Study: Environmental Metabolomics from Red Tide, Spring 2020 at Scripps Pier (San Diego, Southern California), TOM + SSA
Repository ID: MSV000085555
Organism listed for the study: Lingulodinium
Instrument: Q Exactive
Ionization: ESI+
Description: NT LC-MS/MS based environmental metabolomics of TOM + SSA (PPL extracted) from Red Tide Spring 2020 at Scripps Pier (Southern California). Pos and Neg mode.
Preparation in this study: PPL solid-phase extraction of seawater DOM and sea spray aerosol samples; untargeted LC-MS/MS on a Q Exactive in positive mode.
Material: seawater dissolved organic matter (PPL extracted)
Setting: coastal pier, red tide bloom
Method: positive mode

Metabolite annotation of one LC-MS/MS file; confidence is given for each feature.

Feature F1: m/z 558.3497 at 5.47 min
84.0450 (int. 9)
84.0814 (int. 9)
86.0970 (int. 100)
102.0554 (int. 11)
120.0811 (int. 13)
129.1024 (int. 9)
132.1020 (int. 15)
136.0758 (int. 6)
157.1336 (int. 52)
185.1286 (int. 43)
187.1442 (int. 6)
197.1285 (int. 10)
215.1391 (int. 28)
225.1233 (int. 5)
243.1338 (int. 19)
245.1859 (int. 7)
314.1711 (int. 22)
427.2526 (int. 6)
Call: Ion C26H48N5O8+, likely [M+H]+ of C26H47N5O8; structure open.
Annotated peaks: 84.0450 C4H6NO+; 84.0814 C5H10N+; 86.0970 C5H12N+; 102.0554 C4H8NO2+; 132.1020 C6H14NO2+; 136.0758 C8H10NO+; 157.1336 C8H17N2O+; 185.1286 C9H17N2O2+; 187.1442 C9H19N2O2+; 197.1285 C10H17N2O2+; 215.1391 C10H19N2O3+; 225.1233 C11H17N2O3+; 243.1338 C11H19N2O4+; 245.1859 C12H25N2O3+; 314.1711 C14H24N3O5+

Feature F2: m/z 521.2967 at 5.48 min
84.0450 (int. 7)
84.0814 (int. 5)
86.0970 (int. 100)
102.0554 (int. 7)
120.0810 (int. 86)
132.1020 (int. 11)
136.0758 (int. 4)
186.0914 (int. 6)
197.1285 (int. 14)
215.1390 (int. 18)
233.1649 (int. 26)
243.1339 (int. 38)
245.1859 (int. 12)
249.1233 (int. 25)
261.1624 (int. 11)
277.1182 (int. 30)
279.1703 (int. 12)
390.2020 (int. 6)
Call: Ion C26H41N4O7+, likely [M+H]+ of C26H40N4O7; structure open.
Annotated peaks: 84.0450 C4H6NO+; 84.0814 C5H10N+; 86.0970 C5H12N+; 102.0554 C4H8NO2+; 132.1020 C6H14NO2+; 136.0758 C8H10NO+; 186.0914 C12H12NO+; 197.1285 C10H17N2O2+; 215.1390 C10H19N2O3+; 233.1649 C14H21N2O+; 243.1339 C11H19N2O4+; 245.1859 C12H25N2O3+; 249.1233 C13H17N2O3+; 277.1182 C14H17N2O4+; 279.1703 C15H23N2O3+; 390.2020 C20H28N3O5+

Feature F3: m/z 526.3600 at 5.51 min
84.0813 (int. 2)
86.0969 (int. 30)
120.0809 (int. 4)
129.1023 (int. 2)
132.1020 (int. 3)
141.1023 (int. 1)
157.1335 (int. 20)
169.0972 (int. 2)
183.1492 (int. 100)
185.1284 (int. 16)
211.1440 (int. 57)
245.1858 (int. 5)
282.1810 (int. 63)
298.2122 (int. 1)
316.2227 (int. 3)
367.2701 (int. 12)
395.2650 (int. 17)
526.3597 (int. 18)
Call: Ion C26H48N5O6+, likely [M+H]+ of C26H47N5O6; structure open. Likely class: Polypeptides.
Annotated peaks: 86.0969 C5H12N+; 157.1335 C8H17N2O+; 183.1492 C10H19N2O+; 185.1284 C9H17N2O2+; 211.1440 C11H19N2O2+; 245.1858 C12H25N2O3+; 282.1810 C14H24N3O3+; 367.2701 C19H35N4O3+; 395.2650 C20H35N4O4+; 526.3597 C26H48N5O6+ (precursor)

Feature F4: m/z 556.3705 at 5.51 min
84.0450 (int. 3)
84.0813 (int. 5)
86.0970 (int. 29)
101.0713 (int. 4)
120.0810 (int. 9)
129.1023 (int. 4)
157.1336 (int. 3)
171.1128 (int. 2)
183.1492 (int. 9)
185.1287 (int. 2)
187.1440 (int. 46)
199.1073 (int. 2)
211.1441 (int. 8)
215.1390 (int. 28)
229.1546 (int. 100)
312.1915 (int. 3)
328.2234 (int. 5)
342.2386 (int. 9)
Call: Ion C27H50N5O7+, likely [M+H]+ of C27H49N5O7; structure open. Likely class: Polypeptides.
Annotated peaks: 84.0813 C5H10N+; 86.0970 C5H12N+; 183.1492 C10H19N2O+; 187.1440 C9H19N2O2+; 211.1441 C11H19N2O2+; 215.1390 C10H19N2O3+; 229.1546 C11H21N2O3+; 328.2234 C16H30N3O4+; 342.2386 C17H32N3O4+

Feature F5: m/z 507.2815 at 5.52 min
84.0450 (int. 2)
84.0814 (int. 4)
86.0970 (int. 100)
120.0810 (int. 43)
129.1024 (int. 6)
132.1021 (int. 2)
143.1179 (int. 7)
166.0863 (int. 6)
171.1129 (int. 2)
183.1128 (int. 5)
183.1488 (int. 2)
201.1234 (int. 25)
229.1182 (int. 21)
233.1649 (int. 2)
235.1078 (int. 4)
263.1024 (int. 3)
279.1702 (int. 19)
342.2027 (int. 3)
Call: Ion C25H39N4O7+, likely [M+H]+ of C25H38N4O7; structure open.
Annotated peaks: 86.0970 C5H12N+; 143.1179 C7H15N2O+; 166.0863 C9H12NO2+; 183.1128 C9H15N2O2+; 201.1234 C9H17N2O3+; 229.1182 C10H17N2O4+; 235.1078 C12H15N2O3+; 279.1702 C15H23N2O3+

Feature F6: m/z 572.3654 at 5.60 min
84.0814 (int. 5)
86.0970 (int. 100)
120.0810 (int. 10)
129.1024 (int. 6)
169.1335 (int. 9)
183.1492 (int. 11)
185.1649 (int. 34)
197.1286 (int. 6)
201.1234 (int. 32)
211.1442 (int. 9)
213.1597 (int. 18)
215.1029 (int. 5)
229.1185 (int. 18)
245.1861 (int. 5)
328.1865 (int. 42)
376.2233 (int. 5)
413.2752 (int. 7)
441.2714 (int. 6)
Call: Ion C27H50N5O8+, likely [M+H]+ of C27H49N5O8; structure open.
Annotated peaks: 84.0814 C5H10N+; 86.0970 C5H12N+; 169.1335 C9H17N2O+; 183.1492 C10H19N2O+; 185.1649 C10H21N2O+; 197.1286 C10H17N2O2+; 201.1234 C9H17N2O3+; 211.1442 C11H19N2O2+; 213.1597 C11H21N2O2+; 215.1029 C9H15N2O4+; 229.1185 C10H17N2O4+; 245.1861 C12H25N2O3+; 328.1865 C15H26N3O5+; 413.2752 C20H37N4O5+; 441.2714 C21H37N4O6+

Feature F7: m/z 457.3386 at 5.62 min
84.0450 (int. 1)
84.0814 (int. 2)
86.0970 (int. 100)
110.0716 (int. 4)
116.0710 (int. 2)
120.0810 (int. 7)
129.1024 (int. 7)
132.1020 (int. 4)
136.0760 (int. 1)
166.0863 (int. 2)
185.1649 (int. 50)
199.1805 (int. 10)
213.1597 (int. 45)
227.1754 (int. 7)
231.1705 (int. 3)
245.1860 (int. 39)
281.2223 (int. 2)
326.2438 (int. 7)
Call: Ion C23H45N4O5+, likely [M+H]+ of C23H44N4O5; structure open.
Annotated peaks: 86.0970 C5H12N+; 132.1020 C6H14NO2+; 185.1649 C10H21N2O+; 199.1805 C11H23N2O+; 213.1597 C11H21N2O2+; 227.1754 C12H23N2O2+; 245.1860 C12H25N2O3+; 326.2438 C17H32N3O3+

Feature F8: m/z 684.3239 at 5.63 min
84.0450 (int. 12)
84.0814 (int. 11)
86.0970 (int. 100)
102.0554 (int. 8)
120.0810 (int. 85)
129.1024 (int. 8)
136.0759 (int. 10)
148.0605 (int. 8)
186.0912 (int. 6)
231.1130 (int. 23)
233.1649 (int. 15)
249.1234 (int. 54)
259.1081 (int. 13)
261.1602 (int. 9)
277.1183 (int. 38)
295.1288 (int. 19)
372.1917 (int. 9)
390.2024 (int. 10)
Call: Ion C34H46N5O10+, likely [M+H]+ of C34H45N5O10; structure open.
Annotated peaks: 84.0450 C4H6NO+; 84.0814 C5H10N+; 86.0970 C5H12N+; 102.0554 C4H8NO2+; 136.0759 C8H10NO+; 148.0605 C5H10NO4+; 186.0912 C12H12NO+; 231.1130 C13H15N2O2+; 233.1649 C14H21N2O+; 249.1234 C13H17N2O3+; 259.1081 C14H15N2O3+; 261.1602 C15H21N2O2+; 277.1183 C14H17N2O4+; 295.1288 C14H19N2O5+; 372.1917 C20H26N3O4+; 390.2024 C20H28N3O5+

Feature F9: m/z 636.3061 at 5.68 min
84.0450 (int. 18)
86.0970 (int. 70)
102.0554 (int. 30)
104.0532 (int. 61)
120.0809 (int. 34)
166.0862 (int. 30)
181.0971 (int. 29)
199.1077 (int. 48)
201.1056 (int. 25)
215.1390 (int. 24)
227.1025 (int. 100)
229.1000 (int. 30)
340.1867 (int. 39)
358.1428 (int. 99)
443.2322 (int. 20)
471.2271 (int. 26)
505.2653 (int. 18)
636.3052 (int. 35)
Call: Ion C30H46N5O8S+, likely [M+H]+ of C30H45N5O8S; structure open. Likely class: Polypeptides.
Possible structures for C30H45N5O8S [M+H]+ (probability): CCC(C)C(NC(=O)C(CCC(=O)O)NC(=O)C1CCCN1C(=O)C(N)CCSC)C(=O)NC(Cc1ccccc1)C(=O)O (in silico) 0.10; something else 0.90
Annotated peaks: 84.0450 C4H6NO+; 86.0970 C5H12N+; 102.0554 C4H8NO2+; 104.0532 C4H10NS+; 166.0862 C9H12NO2+; 181.0971 C9H13N2O2+; 199.1077 C9H15N2O3+; 201.1056 C9H17N2OS+; 215.1390 C10H19N2O3+; 227.1025 C10H15N2O4+; 229.1000 C10H17N2O2S+; 340.1867 C16H26N3O5+; 358.1428 C15H24N3O5S+; 636.3052 C30H46N5O8S+ (precursor)

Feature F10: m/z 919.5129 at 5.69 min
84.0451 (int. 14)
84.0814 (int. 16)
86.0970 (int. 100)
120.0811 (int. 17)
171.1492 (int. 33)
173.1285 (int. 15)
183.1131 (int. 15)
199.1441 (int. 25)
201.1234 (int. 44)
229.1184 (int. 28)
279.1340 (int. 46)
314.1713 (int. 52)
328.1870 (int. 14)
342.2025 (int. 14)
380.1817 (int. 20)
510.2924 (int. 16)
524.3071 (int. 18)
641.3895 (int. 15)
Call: Ion C44H71N8O13+, likely [M+H]+ of C44H70N8O13; structure open.
Annotated peaks: 84.0451 C4H6NO+; 84.0814 C5H10N+; 86.0970 C5H12N+; 171.1492 C9H19N2O+; 173.1285 C8H17N2O2+; 183.1131 C9H15N2O2+; 199.1441 C10H19N2O2+; 201.1234 C9H17N2O3+; 229.1184 C10H17N2O4+; 279.1340 C14H19N2O4+; 314.1713 C14H24N3O5+; 328.1870 C15H26N3O5+; 342.2025 C16H28N3O5+; 380.1817 C18H26N3O6+

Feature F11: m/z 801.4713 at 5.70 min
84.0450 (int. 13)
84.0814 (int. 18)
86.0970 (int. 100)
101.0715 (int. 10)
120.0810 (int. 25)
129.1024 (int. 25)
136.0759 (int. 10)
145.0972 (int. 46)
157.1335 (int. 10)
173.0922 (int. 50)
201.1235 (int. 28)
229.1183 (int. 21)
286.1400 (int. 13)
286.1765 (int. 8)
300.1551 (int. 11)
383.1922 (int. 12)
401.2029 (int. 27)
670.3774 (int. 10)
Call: Ion C36H65N8O12+, likely [M+H]+ of C36H64N8O12; structure open. Likely class: Carboxylic acids and derivatives.
Annotated peaks: 84.0450 C4H6NO+; 84.0814 C5H10N+; 86.0970 C5H12N+; 101.0715 C4H9N2O+; 136.0759 C8H10NO+; 145.0972 C6H13N2O2+; 157.1335 C8H17N2O+; 173.0922 C7H13N2O3+; 201.1235 C9H17N2O3+; 229.1183 C10H17N2O4+; 286.1400 C12H20N3O5+; 286.1765 C13H24N3O4+; 300.1551 C13H22N3O5+; 670.3774 C30H52N7O10+

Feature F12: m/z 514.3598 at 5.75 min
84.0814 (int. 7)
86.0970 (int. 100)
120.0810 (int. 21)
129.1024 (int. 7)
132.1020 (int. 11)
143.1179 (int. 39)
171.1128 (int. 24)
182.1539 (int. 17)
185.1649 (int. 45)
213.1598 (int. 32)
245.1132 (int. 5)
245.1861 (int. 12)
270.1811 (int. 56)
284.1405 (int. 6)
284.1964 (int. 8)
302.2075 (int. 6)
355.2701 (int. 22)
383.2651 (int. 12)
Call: Ion C25H48N5O6+, likely [M+H]+ of C25H47N5O6; structure open.
Annotated peaks: 84.0814 C5H10N+; 86.0970 C5H12N+; 132.1020 C6H14NO2+; 143.1179 C7H15N2O+; 171.1128 C8H15N2O2+; 182.1539 C11H20NO+; 185.1649 C10H21N2O+; 213.1598 C11H21N2O2+; 245.1132 C10H17N2O5+; 245.1861 C12H25N2O3+; 270.1811 C13H24N3O3+; 284.1964 C14H26N3O3+; 302.2075 C14H28N3O4+; 355.2701 C18H35N4O3+; 383.2651 C19H35N4O4+

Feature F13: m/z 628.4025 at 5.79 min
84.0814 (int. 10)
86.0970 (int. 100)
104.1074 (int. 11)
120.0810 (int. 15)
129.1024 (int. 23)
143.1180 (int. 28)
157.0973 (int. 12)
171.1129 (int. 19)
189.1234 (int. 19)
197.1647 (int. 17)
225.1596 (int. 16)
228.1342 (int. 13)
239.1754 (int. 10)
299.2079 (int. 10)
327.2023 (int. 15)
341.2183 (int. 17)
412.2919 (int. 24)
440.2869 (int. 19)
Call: Ion C29H54N7O8+, likely [M+H]+ of C29H53N7O8; structure open.
Annotated peaks: 84.0814 C5H10N+; 86.0970 C5H12N+; 104.1074 C5H14NO+; 143.1180 C7H15N2O+; 157.0973 C7H13N2O2+; 171.1129 C8H15N2O2+; 189.1234 C8H17N2O3+; 197.1647 C11H21N2O+; 225.1596 C12H21N2O2+; 228.1342 C10H18N3O3+; 239.1754 C13H23N2O2+; 299.2079 C14H27N4O3+; 440.2869 C21H38N5O5+

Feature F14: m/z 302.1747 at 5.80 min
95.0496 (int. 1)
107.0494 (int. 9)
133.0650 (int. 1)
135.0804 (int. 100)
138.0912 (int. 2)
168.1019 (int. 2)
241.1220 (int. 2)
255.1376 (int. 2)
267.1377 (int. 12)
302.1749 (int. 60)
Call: Ion formula C18H24NO3+; adduct and structure open. Likely class: Benzene and substituted derivatives.
Annotated peaks: 107.0494 C7H7O+; 135.0804 C9H11O+; 267.1377 C18H19O2+ loss of H2O + NH3; 302.1749 C18H24NO3+ (precursor)

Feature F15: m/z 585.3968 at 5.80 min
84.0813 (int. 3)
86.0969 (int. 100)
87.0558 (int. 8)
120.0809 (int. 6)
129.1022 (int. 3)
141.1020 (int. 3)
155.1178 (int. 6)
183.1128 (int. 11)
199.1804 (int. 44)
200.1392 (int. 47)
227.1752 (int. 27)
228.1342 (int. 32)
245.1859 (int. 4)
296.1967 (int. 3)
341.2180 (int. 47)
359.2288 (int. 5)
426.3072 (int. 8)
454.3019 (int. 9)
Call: Ion C28H53N6O7+, likely [M+H]+ of C28H52N6O7; structure open.
Annotated peaks: 86.0969 C5H12N+; 87.0558 C3H7N2O+; 155.1178 C8H15N2O+; 183.1128 C9H15N2O2+; 199.1804 C11H23N2O+; 200.1392 C9H18N3O2+; 227.1752 C12H23N2O2+; 228.1342 C10H18N3O3+; 341.2180 C16H29N4O4+; 359.2288 C16H31N4O5+; 426.3072 C21H40N5O4+; 454.3019 C22H40N5O5+

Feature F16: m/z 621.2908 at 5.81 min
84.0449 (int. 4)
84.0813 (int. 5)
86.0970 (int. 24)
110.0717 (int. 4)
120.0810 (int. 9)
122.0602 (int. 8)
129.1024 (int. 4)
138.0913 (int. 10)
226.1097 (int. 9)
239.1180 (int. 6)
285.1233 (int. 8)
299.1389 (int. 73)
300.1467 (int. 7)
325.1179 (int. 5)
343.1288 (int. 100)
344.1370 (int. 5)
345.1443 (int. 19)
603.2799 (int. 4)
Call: Ion C33H41N4O8+, likely [M+H]+ of C33H40N4O8; structure open. Likely class: Tetrapyrroles and derivatives.
Possible structures for C33H40N4O8 [M+H]+ (probability): C=CC1=C(C)C(=O)NC1(O)Cc1[nH]c(Cc2[nH]c3c(c2C)C(=O)CC3=C2NC(C(=O)O)C(C)C2CCC(=O)O)c(CC)c1CO 0.16; C=CC1=C(C)C(=O)NC1(O)Cc1[nH]c(Cc2[nH]c3c(c2C)C(=O)CC3=C2NC(CC(=O)O)C(C)C2CC(=O)O)c(CC)c1CO 0.04; something else 0.80
Annotated peaks: 84.0813 C5H10N+; 86.0970 C5H12N+; 122.0602 C7H8NO+; 138.0913 C8H12NO+; 239.1180 C15H15N2O+; 285.1233 C16H17N2O3+; 299.1389 C17H19N2O3+; 325.1179 C18H17N2O4+; 343.1288 C18H19N2O5+; 345.1443 C18H21N2O5+; 603.2799 C33H39N4O7+ loss of H2O

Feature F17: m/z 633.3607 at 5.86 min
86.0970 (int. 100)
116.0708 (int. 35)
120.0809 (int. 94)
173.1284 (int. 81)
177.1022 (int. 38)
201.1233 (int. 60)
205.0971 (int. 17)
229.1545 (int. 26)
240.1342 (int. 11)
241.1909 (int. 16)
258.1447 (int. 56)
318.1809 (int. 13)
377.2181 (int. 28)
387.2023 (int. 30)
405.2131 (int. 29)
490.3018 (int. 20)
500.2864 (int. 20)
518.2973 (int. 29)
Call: Ion C31H49N6O8+, likely [M+H]+ of C31H48N6O8; structure open. Likely class: Polypeptides.
Annotated peaks: 86.0970 C5H12N+; 116.0708 C5H10NO2+; 173.1284 C8H17N2O2+; 177.1022 C10H13N2O+; 201.1233 C9H17N2O3+; 205.0971 C11H13N2O2+; 229.1545 C11H21N2O3+; 240.1342 C11H18N3O3+; 241.1909 C13H25N2O2+; 258.1447 C11H20N3O4+; 318.1809 C17H24N3O3+; 405.2131 C20H29N4O5+; 490.3018 C25H40N5O5+; 500.2864 C26H38N5O5+; 518.2973 C26H40N5O6+

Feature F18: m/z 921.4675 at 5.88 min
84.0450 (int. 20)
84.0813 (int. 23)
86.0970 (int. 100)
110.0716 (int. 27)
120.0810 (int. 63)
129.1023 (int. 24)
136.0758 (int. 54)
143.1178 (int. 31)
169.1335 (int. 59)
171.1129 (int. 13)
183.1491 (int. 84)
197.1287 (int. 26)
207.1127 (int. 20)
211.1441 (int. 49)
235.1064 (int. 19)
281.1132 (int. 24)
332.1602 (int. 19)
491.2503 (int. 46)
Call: Ion C46H65N8O12+, likely [M+H]+ of C46H64N8O12; structure open.
Annotated peaks: 84.0450 C4H6NO+; 84.0813 C5H10N+; 86.0970 C5H12N+; 110.0716 C5H8N3+; 136.0758 C8H10NO+; 143.1178 C7H15N2O+; 169.1335 C9H17N2O+; 171.1129 C8H15N2O2+; 183.1491 C10H19N2O+; 197.1287 C10H17N2O2+; 207.1127 C11H15N2O2+; 211.1441 C11H19N2O2+; 235.1064 C10H13N5O2+•; 281.1132 C13H17N2O5+; 332.1602 C17H22N3O4+

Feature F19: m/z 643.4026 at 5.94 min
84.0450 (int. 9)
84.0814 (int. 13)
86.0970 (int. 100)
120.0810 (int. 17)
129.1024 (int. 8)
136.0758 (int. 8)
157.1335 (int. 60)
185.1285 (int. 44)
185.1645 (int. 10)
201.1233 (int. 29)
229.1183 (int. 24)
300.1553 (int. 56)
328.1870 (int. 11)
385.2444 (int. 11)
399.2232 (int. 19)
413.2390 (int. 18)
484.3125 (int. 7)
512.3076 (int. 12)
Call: Ion C30H55N6O9+, likely [M+H]+ of C30H54N6O9; structure open. Likely class: Carboxylic acids and derivatives.
Annotated peaks: 84.0450 C4H6NO+; 84.0814 C5H10N+; 86.0970 C5H12N+; 136.0758 C8H10NO+; 157.1335 C8H17N2O+; 185.1285 C9H17N2O2+; 185.1645 C10H21N2O+; 201.1233 C9H17N2O3+; 229.1183 C10H17N2O4+; 300.1553 C13H22N3O5+; 328.1870 C15H26N3O5+; 399.2232 C18H31N4O6+; 413.2390 C19H33N4O6+; 484.3125 C23H42N5O6+; 512.3076 C24H42N5O7+

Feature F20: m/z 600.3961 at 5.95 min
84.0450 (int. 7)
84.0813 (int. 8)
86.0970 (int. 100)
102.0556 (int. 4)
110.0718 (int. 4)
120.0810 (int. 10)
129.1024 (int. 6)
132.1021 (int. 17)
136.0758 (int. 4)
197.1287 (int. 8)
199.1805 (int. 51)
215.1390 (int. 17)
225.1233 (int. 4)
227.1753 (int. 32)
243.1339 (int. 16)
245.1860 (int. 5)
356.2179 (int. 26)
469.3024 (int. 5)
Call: Ion C29H54N5O8+, likely [M+H]+ of C29H53N5O8; structure open.
Annotated peaks: 84.0450 C4H6NO+; 84.0813 C5H10N+; 86.0970 C5H12N+; 102.0556 C4H8NO2+; 132.1021 C6H14NO2+; 197.1287 C10H17N2O2+; 199.1805 C11H23N2O+; 215.1390 C10H19N2O3+; 225.1233 C11H17N2O3+; 227.1753 C12H23N2O2+; 243.1339 C11H19N2O4+; 245.1860 C12H25N2O3+; 356.2179 C17H30N3O5+; 469.3024 C23H41N4O6+

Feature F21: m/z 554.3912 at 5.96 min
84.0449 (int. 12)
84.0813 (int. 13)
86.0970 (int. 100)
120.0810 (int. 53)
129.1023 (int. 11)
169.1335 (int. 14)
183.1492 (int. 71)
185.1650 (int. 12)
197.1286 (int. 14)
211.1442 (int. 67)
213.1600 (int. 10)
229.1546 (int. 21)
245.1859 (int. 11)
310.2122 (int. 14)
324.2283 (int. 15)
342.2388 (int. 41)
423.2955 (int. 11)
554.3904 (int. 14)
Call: Ion C28H52N5O6+, likely [M+H]+ of C28H51N5O6; structure open. Likely class: Polypeptides.
Annotated peaks: 84.0449 C4H6NO+; 84.0813 C5H10N+; 86.0970 C5H12N+; 169.1335 C9H17N2O+; 183.1492 C10H19N2O+; 185.1650 C10H21N2O+; 197.1286 C10H17N2O2+; 211.1442 C11H19N2O2+; 213.1600 C11H21N2O2+; 229.1546 C11H21N2O3+; 245.1859 C12H25N2O3+; 310.2122 C16H28N3O3+; 324.2283 C17H30N3O3+; 342.2388 C17H32N3O4+; 423.2955 C22H39N4O4+; 554.3904 C28H52N5O6+ (precursor)

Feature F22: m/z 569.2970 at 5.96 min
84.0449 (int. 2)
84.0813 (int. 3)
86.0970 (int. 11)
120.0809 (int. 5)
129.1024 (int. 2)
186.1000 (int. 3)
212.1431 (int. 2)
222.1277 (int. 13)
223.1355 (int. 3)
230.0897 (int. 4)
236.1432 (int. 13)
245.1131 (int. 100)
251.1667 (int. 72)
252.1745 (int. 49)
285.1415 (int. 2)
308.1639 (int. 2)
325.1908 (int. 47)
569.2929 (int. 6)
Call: Not annotated.

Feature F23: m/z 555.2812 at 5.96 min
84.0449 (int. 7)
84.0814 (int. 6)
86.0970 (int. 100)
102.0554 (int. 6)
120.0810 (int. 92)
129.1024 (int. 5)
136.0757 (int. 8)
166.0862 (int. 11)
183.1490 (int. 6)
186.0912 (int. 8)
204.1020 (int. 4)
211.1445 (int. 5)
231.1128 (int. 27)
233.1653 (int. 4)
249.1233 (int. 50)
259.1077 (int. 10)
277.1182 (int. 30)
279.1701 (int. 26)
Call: Ion formula C29H39N4O7+; adduct and structure open. Likely class: Polypeptides.
Annotated peaks: 84.0449 C4H6NO+; 84.0814 C5H10N+; 86.0970 C5H12N+; 102.0554 C4H8NO2+; 136.0757 C8H10NO+; 166.0862 C9H12NO2+; 183.1490 C10H19N2O+; 186.0912 C12H12NO+; 204.1020 C12H14NO2+; 211.1445 C11H19N2O2+; 231.1128 C13H15N2O2+; 233.1653 C14H21N2O+; 249.1233 C13H17N2O3+; 259.1077 C14H15N2O3+; 277.1182 C14H17N2O4+; 279.1701 C15H23N2O3+

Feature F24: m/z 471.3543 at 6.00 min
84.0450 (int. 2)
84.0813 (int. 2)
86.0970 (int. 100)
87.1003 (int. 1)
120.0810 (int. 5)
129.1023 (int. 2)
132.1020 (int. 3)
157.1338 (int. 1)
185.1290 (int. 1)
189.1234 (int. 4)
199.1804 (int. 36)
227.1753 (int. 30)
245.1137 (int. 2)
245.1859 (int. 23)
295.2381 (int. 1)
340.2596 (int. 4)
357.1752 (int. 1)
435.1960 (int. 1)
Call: Ion C24H47N4O5+, likely [M+H]+ of C24H46N4O5; structure open.
Annotated peaks: 86.0970 C5H12N+; 199.1804 C11H23N2O+; 227.1753 C12H23N2O2+; 245.1859 C12H25N2O3+

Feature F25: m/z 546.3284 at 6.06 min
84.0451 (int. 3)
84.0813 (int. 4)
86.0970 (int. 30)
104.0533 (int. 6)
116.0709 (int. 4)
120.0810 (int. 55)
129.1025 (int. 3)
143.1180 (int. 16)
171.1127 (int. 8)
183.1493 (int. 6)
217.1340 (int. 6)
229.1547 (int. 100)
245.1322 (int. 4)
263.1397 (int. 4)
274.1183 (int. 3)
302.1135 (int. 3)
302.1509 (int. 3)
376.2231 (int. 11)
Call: Ion C28H44N5O6+, likely [M+H]+ of C28H43N5O6; structure open.
Annotated peaks: 84.0813 C5H10N+; 86.0970 C5H12N+; 116.0709 C5H10NO2+; 143.1180 C7H15N2O+; 171.1127 C8H15N2O2+; 183.1493 C10H19N2O+; 217.1340 C13H17N2O+; 229.1547 C11H21N2O3+; 245.1322 C19H17+; 263.1397 C14H19N2O3+; 376.2231 C20H30N3O4+

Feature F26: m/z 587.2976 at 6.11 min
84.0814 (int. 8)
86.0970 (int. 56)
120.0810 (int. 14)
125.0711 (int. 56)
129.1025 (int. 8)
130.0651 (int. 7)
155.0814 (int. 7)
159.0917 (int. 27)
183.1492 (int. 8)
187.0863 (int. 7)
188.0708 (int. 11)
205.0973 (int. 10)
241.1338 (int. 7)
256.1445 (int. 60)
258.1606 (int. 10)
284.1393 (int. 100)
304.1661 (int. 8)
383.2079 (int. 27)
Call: Ion C32H39N6O5+, likely [M+H]+ of C32H38N6O5; structure open. Likely class: Polypeptides.
Possible structures for C32H38N6O5 [M+H]+ (probability): CC(C)C(NC(=O)C(Cc1c[nH]c2ccccc12)NC(=O)C1CCCN1)C(=O)NC(Cc1c[nH]c2ccccc12)C(=O)O (in silico) 0.19; something else 0.81
Annotated peaks: 84.0814 C5H10N+; 86.0970 C5H12N+; 125.0711 C6H9N2O+; 130.0651 C9H8N+; 155.0814 C7H11N2O2+; 159.0917 C10H11N2+; 183.1492 C10H19N2O+; 187.0863 C11H11N2O+; 188.0708 C11H10NO2+; 205.0973 C11H13N2O2+; 241.1338 C15H17N2O+; 256.1445 C15H18N3O+; 258.1606 C15H20N3O+; 284.1393 C16H18N3O2+; 304.1661 C16H22N3O3+; 383.2079 C21H27N4O3+

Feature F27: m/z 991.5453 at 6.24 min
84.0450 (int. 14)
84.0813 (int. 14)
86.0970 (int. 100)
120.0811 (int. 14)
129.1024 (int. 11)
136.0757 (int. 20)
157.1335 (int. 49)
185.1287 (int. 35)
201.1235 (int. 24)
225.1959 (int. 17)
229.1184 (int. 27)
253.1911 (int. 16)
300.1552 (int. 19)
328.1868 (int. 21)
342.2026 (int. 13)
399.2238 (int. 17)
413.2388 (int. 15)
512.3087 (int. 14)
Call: Ion C46H75N10O14+, likely [M+H]+ of C46H74N10O14; structure open.
Annotated peaks: 84.0450 C4H6NO+; 84.0813 C5H10N+; 86.0970 C5H12N+; 136.0757 C8H10NO+; 157.1335 C8H17N2O+; 185.1287 C9H17N2O2+; 201.1235 C9H17N2O3+; 225.1959 C13H25N2O+; 229.1184 C10H17N2O4+; 253.1911 C14H25N2O2+; 300.1552 C13H22N3O5+; 328.1868 C15H26N3O5+; 342.2026 C16H28N3O5+

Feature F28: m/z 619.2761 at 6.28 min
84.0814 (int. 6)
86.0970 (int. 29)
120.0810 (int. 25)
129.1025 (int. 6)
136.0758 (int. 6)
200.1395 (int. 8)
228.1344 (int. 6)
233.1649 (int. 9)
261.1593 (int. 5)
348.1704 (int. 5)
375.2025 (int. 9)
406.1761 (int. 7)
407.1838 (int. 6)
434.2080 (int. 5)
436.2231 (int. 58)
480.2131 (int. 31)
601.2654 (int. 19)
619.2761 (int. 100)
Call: Ion C33H39N4O8+, likely [M+H]+ of C33H38N4O8; structure open. Likely class: Tetrapyrroles and derivatives.
Annotated peaks: 84.0814 C5H10N+; 86.0970 C5H12N+; 136.0758 C8H10NO+; 200.1395 C9H18N3O2+; 228.1344 C10H18N3O3+; 233.1649 C14H21N2O+; 261.1593 C15H21N2O2+; 348.1704 C21H22N3O2+; 406.1761 C23H24N3O4+; 434.2080 C25H28N3O4+; 436.2231 C25H30N3O4+; 480.2131 C26H30N3O6+; 601.2654 C33H37N4O7+ loss of H2O; 619.2761 C33H39N4O8+ (precursor)

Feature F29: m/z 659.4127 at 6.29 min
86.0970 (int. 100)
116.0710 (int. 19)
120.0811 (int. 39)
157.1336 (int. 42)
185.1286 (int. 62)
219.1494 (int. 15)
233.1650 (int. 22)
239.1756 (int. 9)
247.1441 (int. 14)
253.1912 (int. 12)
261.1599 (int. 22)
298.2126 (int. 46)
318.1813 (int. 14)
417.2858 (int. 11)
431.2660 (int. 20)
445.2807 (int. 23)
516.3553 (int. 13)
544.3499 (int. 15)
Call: Ion C34H55N6O7+, likely [M+H]+ of C34H54N6O7; structure open.
Annotated peaks: 86.0970 C5H12N+; 116.0710 C5H10NO2+; 157.1336 C8H17N2O+; 185.1286 C9H17N2O2+; 219.1494 C13H19N2O+; 233.1650 C14H21N2O+; 239.1756 C13H23N2O2+; 247.1441 C14H19N2O2+; 253.1912 C14H25N2O2+; 261.1599 C15H21N2O2+; 298.2126 C15H28N3O3+; 318.1813 C17H24N3O3+; 431.2660 C23H35N4O4+; 445.2807 C24H37N4O4+; 516.3553 C28H46N5O4+; 544.3499 C29H46N5O5+
